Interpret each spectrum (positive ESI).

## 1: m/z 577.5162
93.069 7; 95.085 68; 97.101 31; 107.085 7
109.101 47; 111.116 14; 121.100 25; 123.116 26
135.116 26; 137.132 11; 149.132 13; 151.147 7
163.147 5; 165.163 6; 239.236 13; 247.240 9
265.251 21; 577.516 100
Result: Fragment formulas: 109.101 C8H13+, 95.085 C7H11+. Ion formula C37H69O4+; adduct and structure open. Confidence 1.00. tR 55.4 min.

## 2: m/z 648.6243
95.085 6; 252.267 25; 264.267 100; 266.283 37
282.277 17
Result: Fragment formulas: 266.283 C18H36N+, 264.267 C18H34N+. Level 3: Cer 18:1;O2/24:1 | C42H81NO3 | [M+H]+. Double-bond positions are not determined. tR 55.7 min.

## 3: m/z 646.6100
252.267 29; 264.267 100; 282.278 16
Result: Peaks explained: 282.278 C18H36NO+, 264.267 C18H34N+, 252.267 C17H34N+. Fragments are those of a ceramide. Mass fits Cer 18:1;O2/24:2, C42H79NO3, as [M+H]+. Double-bond positions are not determined. tR 55.9 min.

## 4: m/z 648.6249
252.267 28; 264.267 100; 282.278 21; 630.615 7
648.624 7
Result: Peaks explained: 630.615 C42H80NO2+, 282.278 C18H36NO+, 264.267 C18H34N+, 252.267 C17H34N+. Cer 18:1;O2/24:1, C42H81NO3, [M+H]+; ceramide by its class-specific fragments. Double-bond positions are not determined. tR 57.1 min.

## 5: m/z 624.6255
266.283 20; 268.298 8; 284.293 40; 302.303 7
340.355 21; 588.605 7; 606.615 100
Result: Fragments: 606.615 C40H80NO2+, 284.293 C18H38NO+. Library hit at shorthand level: Cer 40:0;O2 | C40H81NO3 | [M+H]+. tR 59.1 min.

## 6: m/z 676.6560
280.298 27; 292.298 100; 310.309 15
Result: Fragments: 292.298 C20H38N+, 280.298 C19H38N+. C44H86NO3+; most likely C44H85NO3 as [M+H]+. No structure assigned. Confidence 0.99. tR 62.1 min.

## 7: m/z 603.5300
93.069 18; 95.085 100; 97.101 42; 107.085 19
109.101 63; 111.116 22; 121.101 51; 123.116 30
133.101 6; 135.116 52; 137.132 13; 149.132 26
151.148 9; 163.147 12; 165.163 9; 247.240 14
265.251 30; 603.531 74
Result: Assigned ions: 135.116 C10H15+, 109.101 C8H13+, 95.085 C7H11+. C39H71O4+; most likely C39H72O5 as [M+H-H2O]+. No structure assigned. Confidence 0.96. tR 65.9 min.

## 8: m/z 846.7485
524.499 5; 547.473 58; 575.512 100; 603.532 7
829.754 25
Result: Lipid: TG 50:3 (C53H96O6, [M+NH4]+). tR 66.0 min.

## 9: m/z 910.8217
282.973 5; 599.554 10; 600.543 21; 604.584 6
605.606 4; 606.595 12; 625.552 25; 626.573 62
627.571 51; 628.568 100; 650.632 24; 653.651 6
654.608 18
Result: Unassigned. tR 70.3 min.

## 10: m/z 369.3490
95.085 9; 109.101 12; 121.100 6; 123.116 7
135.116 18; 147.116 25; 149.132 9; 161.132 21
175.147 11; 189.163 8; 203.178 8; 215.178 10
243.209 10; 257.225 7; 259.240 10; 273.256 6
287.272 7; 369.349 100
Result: Assigned ions: 161.132 C12H17+, 147.116 C11H15+, 135.116 C10H15+, 109.101 C8H13+. Ion formula C27H45+; adduct and structure open. Class: Steroids and steroid derivatives. Confidence 1.00. tR 70.8 min.

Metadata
Species: Homo sapiens
Acquired on: LTQ Orbitrap Velos
Preparation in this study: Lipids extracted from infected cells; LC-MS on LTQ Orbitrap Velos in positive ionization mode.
Dose: MOI 5
Strain: 2B4
Treatment: icSARS-CoV infection
Time: 12 h post-infection
Method: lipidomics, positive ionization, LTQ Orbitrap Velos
Material: cells
Dataset: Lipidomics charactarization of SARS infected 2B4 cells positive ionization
